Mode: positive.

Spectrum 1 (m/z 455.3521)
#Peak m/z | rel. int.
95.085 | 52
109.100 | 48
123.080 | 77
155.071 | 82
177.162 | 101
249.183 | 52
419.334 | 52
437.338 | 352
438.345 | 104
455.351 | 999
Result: The ion is C30H47O3+. RT 648 s.
Peak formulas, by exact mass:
- 95.085 C7H11+
- 109.100 C8H13+
- 123.080 C8H11O+
- 155.071 C8H11O3+
- 177.162 C13H21+
- 249.183 C16H25O2+
- 419.334 C30H43O+ loss of 2 H2O
- 437.338 C30H45O2+ loss of H2O
- 455.351 C30H47O3+ (precursor)

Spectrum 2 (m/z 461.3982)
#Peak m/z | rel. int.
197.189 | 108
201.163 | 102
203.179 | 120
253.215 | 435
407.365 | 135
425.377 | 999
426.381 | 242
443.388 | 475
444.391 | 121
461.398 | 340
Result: The ion is C30H53O3+. RT 648 s.
Peak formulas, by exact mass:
- 197.189 C13H25O+
- 201.163 C15H21+
- 203.179 C15H23+
- 253.215 C16H29O2+
- 407.365 C30H47+ loss of 3 H2O
- 425.377 C30H49O+ loss of 2 H2O
- 443.388 C30H51O2+ loss of H2O
- 461.398 C30H53O3+ (precursor)

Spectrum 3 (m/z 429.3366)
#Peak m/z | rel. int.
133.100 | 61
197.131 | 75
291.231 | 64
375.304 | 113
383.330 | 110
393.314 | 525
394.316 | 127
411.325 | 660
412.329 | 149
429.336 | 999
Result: The ion is C28H45O3+. RT 649 s.
Peak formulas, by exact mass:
- 197.131 C15H17+
- 291.231 C19H31O2+ loss of C9H14O
- 375.304 C28H39+ loss of 3 H2O
- 383.330 C27H43O+ loss of CH2O2
- 393.314 C28H41O+ loss of 2 H2O
- 411.325 C28H43O2+ loss of H2O
- 429.336 C28H45O3+ (precursor)

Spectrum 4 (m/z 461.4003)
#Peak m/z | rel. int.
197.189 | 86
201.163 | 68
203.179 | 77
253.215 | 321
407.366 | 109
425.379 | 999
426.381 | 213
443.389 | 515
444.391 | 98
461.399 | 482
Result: The ion is C30H53O3+. RT 649 s.
Peak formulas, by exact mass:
- 197.189 C13H25O+
- 201.163 C15H21+
- 203.179 C15H23+
- 253.215 C16H29O2+
- 407.366 C30H47+ loss of 3 H2O
- 425.379 C30H49O+ loss of 2 H2O
- 443.389 C30H51O2+ loss of H2O
- 461.399 C30H53O3+ (precursor)

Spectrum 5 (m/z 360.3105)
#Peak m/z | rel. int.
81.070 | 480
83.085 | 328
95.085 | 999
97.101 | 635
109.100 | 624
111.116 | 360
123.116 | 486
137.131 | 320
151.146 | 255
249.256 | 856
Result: Ion C20H42NO4+, likely [M+NH4]+ of C20H38O4; structure open. Likely class: Fatty Acyls. RT 649 s.
Peak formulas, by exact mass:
- 81.070 C6H9+
- 83.085 C6H11+
- 95.085 C7H11+
- 97.101 C7H13+
- 109.100 C8H13+
- 111.116 C8H15+
- 123.116 C9H15+
- 137.131 C10H17+
- 151.146 C11H19+
- 249.256 C18H33+ loss of C2H9NO4

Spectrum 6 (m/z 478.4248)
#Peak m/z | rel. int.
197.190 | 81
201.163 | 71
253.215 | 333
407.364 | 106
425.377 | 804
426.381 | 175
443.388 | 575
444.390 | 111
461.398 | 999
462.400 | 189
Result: Ion C30H56NO3+, likely [M+NH4]+ of C30H52O3; structure open. RT 649 s.
Peak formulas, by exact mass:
- 197.190 C13H25O+
- 201.163 C15H21+
- 253.215 C16H29O2+
- 407.364 C30H47+ loss of H9NO3
- 425.377 C30H49O+ loss of 2 H2O + NH3
- 443.388 C30H51O2+ loss of H2O + NH3
- 461.398 C30H53O3+ loss of NH3

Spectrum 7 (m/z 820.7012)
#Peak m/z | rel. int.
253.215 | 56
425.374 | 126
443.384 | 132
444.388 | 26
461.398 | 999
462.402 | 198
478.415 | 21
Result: Unknown. RT 651 s.

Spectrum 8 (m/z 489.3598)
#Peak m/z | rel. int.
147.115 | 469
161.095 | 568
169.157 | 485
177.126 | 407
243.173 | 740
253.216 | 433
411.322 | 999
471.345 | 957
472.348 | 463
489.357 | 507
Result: Ion formula probably C30H49O5+. RT 652 s.
Peak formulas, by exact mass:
- 147.115 C11H15+
- 161.095 C11H13O+
- 169.157 C11H21O+
- 177.126 C12H17O+
- 243.173 C17H23O+
- 253.216 C16H29O2+
- 411.322 C28H43O2+ loss of C2H6O3
- 471.345 C30H47O4+ loss of H2O
- 489.357 C30H49O5+ (precursor)

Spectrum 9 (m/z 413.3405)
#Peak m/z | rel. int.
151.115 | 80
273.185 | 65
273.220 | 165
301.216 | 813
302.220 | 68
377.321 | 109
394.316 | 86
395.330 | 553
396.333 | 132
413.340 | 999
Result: The ion is C28H45O2+. RT 652 s.
Peak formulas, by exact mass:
- 273.185 C18H25O2+ loss of C10H20
- 273.220 C19H29O+ loss of C9H16O
- 301.216 C20H29O2+ loss of C8H16
- 377.321 C28H41+ loss of 2 H2O
- 395.330 C28H43O+ loss of H2O
- 413.340 C28H45O2+ (precursor)
Structure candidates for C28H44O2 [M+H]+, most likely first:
- 1alpha-hydroxyvitamin D2, C=C1C(=CC=C2CCCC3(C)C2CCC3C(C)C=CC(C)C(C)C)CC(O)CC1O 0.12
- none of these 0.88

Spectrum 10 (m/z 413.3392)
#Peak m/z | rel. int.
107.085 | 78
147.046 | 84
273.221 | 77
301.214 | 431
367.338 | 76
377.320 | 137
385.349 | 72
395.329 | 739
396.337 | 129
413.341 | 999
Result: The ion is C28H45O2+. RT 654 s.
Peak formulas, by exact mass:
- 107.085 C8H11+
- 273.221 C19H29O+ loss of C9H16O
- 301.214 C20H29O2+ loss of C8H16
- 367.338 C27H43+ loss of CH2O2
- 377.320 C28H41+ loss of 2 H2O
- 385.349 C27H45O+ loss of CO
- 395.329 C28H43O+ loss of H2O
- 413.341 C28H45O2+ (precursor)
Structure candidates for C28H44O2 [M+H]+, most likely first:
- 1alpha-hydroxyvitamin D2, C=C1C(=CC=C2CCCC3(C)C2CCC3C(C)C=CC(C)C(C)C)CC(O)CC1O 0.12
- none of these 0.88

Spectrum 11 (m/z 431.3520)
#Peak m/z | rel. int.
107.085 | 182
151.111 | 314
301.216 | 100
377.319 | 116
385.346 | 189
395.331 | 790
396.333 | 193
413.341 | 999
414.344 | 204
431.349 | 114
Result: The ion is C28H47O3+. RT 656 s.
Peak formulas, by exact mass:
- 107.085 C8H11+
- 151.111 C10H15O+
- 301.216 C20H29O2+ loss of C8H18O
- 377.319 C28H41+ loss of 3 H2O
- 385.346 C27H45O+ loss of CH2O2
- 395.331 C28H43O+ loss of 2 H2O
- 413.341 C28H45O2+ loss of H2O
- 431.349 C28H47O3+ (precursor)

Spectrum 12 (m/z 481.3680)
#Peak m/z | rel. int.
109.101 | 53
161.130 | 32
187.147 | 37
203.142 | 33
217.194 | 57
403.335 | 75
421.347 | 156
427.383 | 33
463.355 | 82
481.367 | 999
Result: The ion is C32H49O3+. RT 656 s.
Peak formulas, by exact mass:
- 109.101 C8H13+
- 187.147 C14H19+
- 203.142 C14H19O+
- 217.194 C16H25+
- 403.335 C30H43+ loss of C2H6O3
- 421.347 C30H45O+ loss of C2H4O2
- 463.355 C32H47O2+ loss of H2O
- 481.367 C32H49O3+ (precursor)

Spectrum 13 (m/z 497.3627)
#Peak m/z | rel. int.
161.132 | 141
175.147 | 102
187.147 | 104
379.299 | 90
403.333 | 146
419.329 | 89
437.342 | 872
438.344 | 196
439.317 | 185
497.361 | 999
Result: The ion is C32H49O4+. RT 656 s.
Peak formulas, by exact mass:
- 175.147 C13H19+
- 187.147 C14H19+
- 379.299 C27H39O+ loss of C5H10O3
- 403.333 C30H43+ loss of C2H6O4
- 419.329 C30H43O+ loss of C2H6O3
- 437.342 C30H45O2+ loss of C2H4O2
- 439.317 C29H43O3+ loss of C3H6O
- 497.361 C32H49O4+ (precursor)

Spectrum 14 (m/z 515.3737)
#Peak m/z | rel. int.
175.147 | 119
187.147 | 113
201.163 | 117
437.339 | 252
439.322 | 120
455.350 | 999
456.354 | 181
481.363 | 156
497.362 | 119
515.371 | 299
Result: The ion is C32H51O5+. RT 658 s.
Peak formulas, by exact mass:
- 175.147 C13H19+
- 187.147 C14H19+
- 201.163 C15H21+
- 437.339 C30H45O2+ loss of C2H6O3
- 439.322 C29H43O3+ loss of C3H8O2
- 455.350 C30H47O3+ loss of C2H4O2
- 497.362 C32H49O4+ loss of H2O
- 515.371 C32H51O5+ (precursor)

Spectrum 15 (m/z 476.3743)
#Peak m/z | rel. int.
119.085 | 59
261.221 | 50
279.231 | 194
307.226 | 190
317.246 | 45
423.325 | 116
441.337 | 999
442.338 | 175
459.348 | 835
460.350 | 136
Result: The ion is C29H50NO4+. RT 661 s.
Peak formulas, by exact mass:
- 119.085 C9H11+
- 261.221 C18H29O+
- 279.231 C18H31O2+ loss of C11H19NO2
- 307.226 C19H31O3+ loss of C10H19NO
- 317.246 C21H33O2+ loss of C8H17NO2
- 423.325 C29H43O2+ loss of 2 H2O + NH3
- 441.337 C29H45O3+ loss of H2O + NH3
- 459.348 C29H47O4+ loss of NH3

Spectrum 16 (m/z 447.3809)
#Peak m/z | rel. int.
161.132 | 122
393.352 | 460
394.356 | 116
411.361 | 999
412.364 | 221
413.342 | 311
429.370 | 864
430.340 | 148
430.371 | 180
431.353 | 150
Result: Ion C29H51O3+, likely [M+H]+ of C29H50O3; structure open. RT 662 s.
Peak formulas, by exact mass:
- 393.352 C29H45+ loss of 3 H2O
- 411.361 C29H47O+ loss of 2 H2O
- 413.342 C28H45O2+ loss of CH6O
- 429.370 C29H49O2+ loss of H2O
- 431.353 C28H47O3+ loss of CH4

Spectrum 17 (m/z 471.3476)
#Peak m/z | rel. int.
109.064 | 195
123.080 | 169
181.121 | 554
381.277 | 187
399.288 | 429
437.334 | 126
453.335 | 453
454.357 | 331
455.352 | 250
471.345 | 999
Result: Ion formula probably C30H47O4+. RT 668 s.
Peak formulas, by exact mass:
- 109.064 C7H9O+
- 123.080 C8H11O+
- 181.121 C11H17O2+
- 381.277 C26H37O2+ loss of C4H10O2
- 399.288 C26H39O3+ loss of C4H8O
- 453.335 C30H45O3+ loss of H2O
- 471.345 C30H47O4+ (precursor)

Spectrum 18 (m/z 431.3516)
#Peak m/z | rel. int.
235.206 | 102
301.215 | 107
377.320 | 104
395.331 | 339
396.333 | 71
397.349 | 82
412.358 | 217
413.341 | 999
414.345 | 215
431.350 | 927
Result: Ion formula probably C28H47O3+. RT 669 s.
Peak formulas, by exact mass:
- 235.206 C16H27O+ loss of C12H20O2
- 301.215 C20H29O2+ loss of C8H18O
- 377.320 C28H41+ loss of 3 H2O
- 395.331 C28H43O+ loss of 2 H2O
- 413.341 C28H45O2+ loss of H2O
- 431.350 C28H47O3+ (precursor)

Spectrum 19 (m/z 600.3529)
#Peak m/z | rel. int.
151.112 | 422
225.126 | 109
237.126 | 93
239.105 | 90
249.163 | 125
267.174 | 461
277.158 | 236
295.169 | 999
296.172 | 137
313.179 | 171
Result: Ion C34H50NO8+, likely [M+NH4]+ of C34H46O8; structure open. Likely class: Prenol lipids. RT 676 s.
Peak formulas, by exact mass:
- 151.112 C10H15O+
- 225.126 C16H17O+
- 237.126 C17H17O+
- 239.105 C16H15O2+
- 249.163 C19H21+
- 267.174 C19H23O+
- 277.158 C20H21O+
- 295.169 C20H23O2+
- 313.179 C20H25O3+

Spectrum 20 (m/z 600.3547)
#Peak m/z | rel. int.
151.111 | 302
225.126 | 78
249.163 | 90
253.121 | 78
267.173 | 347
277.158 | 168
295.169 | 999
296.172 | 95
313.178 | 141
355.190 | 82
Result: Ion C34H50NO8+, likely [M+NH4]+ of C34H46O8; structure open. RT 677 s.
Peak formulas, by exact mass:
- 151.111 C10H15O+
- 225.126 C16H17O+
- 249.163 C19H21+
- 253.121 C17H17O2+
- 267.173 C19H23O+
- 277.158 C20H21O+
- 295.169 C20H23O2+
- 313.178 C20H25O3+
- 355.190 C22H27O4+

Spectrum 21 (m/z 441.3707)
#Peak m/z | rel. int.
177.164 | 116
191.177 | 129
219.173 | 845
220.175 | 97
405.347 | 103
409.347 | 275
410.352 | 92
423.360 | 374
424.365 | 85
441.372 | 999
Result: Ion C30H49O2+, likely [M+H]+ of C30H48O2; structure open. RT 678 s.
Peak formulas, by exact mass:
- 177.164 C13H21+
- 191.177 C14H23+
- 219.173 C15H23O+
- 405.347 C30H45+ loss of 2 H2O
- 409.347 C29H45O+ loss of CH4O
- 423.360 C30H47O+ loss of H2O
- 441.372 C30H49O2+ (precursor)

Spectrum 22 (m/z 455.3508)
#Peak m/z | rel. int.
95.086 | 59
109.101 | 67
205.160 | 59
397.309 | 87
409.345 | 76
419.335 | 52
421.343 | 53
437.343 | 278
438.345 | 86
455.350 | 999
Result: The ion is C30H47O3+. RT 683 s.
Peak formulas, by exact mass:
- 95.086 C7H11+
- 109.101 C8H13+
- 205.160 C14H21O+
- 397.309 C27H41O2+ loss of C3H6O
- 409.345 C29H45O+ loss of CH2O2
- 419.335 C30H43O+ loss of 2 H2O
- 437.343 C30H45O2+ loss of H2O
- 455.350 C30H47O3+ (precursor)

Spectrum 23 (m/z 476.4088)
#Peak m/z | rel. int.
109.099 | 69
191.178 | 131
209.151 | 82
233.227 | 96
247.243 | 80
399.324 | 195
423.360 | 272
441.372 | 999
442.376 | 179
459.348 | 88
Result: Ion C30H54NO3+, likely [M+NH4]+ of C30H50O3; structure open. RT 684 s.
Peak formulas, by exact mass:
- 109.099 C8H13+
- 191.178 C14H23+
- 209.151 C13H21O2+
- 233.227 C17H29+
- 247.243 C18H31+
- 399.324 C27H43O2+ loss of C3H11NO
- 423.360 C30H47O+ loss of 2 H2O + NH3
- 441.372 C30H49O2+ loss of H2O + NH3

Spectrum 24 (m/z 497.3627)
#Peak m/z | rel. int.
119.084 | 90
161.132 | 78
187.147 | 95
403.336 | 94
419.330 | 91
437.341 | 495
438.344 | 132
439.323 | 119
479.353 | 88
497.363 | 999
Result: The ion is C32H49O4+. RT 686 s.
Peak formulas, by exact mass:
- 119.084 C9H11+
- 187.147 C14H19+
- 403.336 C30H43+ loss of C2H6O4
- 419.330 C30H43O+ loss of C2H6O3
- 437.341 C30H45O2+ loss of C2H4O2
- 439.323 C29H43O3+ loss of C3H6O
- 479.353 C32H47O3+ loss of H2O
- 497.363 C32H49O4+ (precursor)

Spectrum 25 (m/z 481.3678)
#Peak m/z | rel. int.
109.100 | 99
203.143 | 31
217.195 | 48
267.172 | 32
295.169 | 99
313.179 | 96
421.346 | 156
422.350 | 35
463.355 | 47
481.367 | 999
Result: The ion is C32H49O3+. RT 687 s.
Peak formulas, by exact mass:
- 109.100 C8H13+
- 203.143 C14H19O+
- 217.195 C16H25+
- 267.172 C19H23O+
- 295.169 C20H23O2+ loss of C12H26O
- 313.179 C20H25O3+ loss of C12H24
- 421.346 C30H45O+ loss of C2H4O2
- 463.355 C32H47O2+ loss of H2O
- 481.367 C32H49O3+ (precursor)

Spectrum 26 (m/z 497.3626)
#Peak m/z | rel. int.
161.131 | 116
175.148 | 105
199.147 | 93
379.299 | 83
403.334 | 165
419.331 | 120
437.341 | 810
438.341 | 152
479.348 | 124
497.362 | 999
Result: The ion is C32H49O4+. RT 688 s.
Peak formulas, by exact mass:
- 175.148 C13H19+
- 199.147 C15H19+
- 379.299 C27H39O+ loss of C5H10O3
- 403.334 C30H43+ loss of C2H6O4
- 419.331 C30H43O+ loss of C2H6O3
- 437.341 C30H45O2+ loss of C2H4O2
- 479.348 C32H47O3+ loss of H2O
- 497.362 C32H49O4+ (precursor)

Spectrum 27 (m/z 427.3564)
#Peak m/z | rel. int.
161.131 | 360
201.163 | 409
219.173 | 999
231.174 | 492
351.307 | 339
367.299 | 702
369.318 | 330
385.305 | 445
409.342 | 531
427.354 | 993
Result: The ion is C29H47O2+. RT 689 s.
Peak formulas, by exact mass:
- 201.163 C15H21+
- 219.173 C15H23O+
- 231.174 C16H23O+ loss of C13H24O
- 351.307 C26H39+ loss of C3H8O2
- 367.299 C26H39O+ loss of C3H8O
- 369.318 C26H41O+ loss of C3H6O
- 385.305 C26H41O2+ loss of C3H6
- 409.342 C29H45O+ loss of H2O
- 427.354 C29H47O2+ (precursor)

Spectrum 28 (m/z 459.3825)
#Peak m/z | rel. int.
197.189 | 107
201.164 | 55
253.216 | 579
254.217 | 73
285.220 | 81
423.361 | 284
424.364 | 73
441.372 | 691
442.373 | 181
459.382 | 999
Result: The ion is C30H51O3+. RT 689 s.
Peak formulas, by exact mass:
- 197.189 C13H25O+
- 201.164 C15H21+
- 253.216 C16H29O2+
- 285.220 C20H29O+ loss of C10H22O2
- 423.361 C30H47O+ loss of 2 H2O
- 441.372 C30H49O2+ loss of H2O
- 459.382 C30H51O3+ (precursor)

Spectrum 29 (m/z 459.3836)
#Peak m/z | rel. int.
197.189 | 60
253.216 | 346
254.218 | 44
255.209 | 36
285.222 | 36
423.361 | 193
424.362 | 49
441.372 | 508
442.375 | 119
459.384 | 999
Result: The ion is C30H51O3+. RT 690 s.
Peak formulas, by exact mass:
- 197.189 C13H25O+
- 253.216 C16H29O2+
- 255.209 C19H27+
- 285.222 C20H29O+ loss of C10H22O2
- 423.361 C30H47O+ loss of 2 H2O
- 441.372 C30H49O2+ loss of H2O
- 459.384 C30H51O3+ (precursor)

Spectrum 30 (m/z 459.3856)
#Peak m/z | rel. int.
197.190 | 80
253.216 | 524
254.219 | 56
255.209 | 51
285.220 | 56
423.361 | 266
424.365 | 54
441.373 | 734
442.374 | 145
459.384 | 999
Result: The ion is C30H51O3+. RT 692 s.
Peak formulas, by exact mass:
- 197.190 C13H25O+
- 253.216 C16H29O2+
- 255.209 C19H27+
- 285.220 C20H29O+ loss of C10H22O2
- 423.361 C30H47O+ loss of 2 H2O
- 441.373 C30H49O2+ loss of H2O
- 459.384 C30H51O3+ (precursor)

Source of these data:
Organism: Euphorbia milii
Instrument: Maxis II q-TOF
Study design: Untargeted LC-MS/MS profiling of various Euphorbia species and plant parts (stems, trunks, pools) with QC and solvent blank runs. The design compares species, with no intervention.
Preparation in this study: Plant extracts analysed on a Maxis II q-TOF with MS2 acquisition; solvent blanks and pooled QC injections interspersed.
Dataset: Various plant parts
